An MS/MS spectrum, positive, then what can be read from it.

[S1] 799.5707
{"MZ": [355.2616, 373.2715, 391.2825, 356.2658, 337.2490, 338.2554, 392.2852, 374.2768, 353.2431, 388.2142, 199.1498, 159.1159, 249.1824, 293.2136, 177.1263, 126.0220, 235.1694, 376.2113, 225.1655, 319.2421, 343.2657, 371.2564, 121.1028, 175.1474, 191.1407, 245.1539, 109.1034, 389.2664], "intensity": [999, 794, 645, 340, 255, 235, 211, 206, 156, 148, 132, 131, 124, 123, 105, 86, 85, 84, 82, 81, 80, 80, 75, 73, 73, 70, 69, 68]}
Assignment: Ion formula C48H79O9+; adduct and structure open. Another ion of the same compound would help confirm this. Observed at 155 s.
Annotated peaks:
- 159.1159: C12H15+
- 175.1474: C13H19+
- 177.1263: C12H17O+
- 235.1694: C15H23O2+
- 245.1539: C16H21O2+
- 319.2421: C24H31+
- 355.2616: C24H35O2+
- 371.2564: C24H35O3+
- 373.2715: C24H37O3+
- 389.2664: C24H37O4+
- 391.2825: C24H39O4+

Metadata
Organism: Mus musculus
MS platform: impact
Sample: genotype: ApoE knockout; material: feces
Project: ApoE-Knockout Mice Hypoxia Antibiotics
Tags: Fecal, Mouse, Hypoxia
Repository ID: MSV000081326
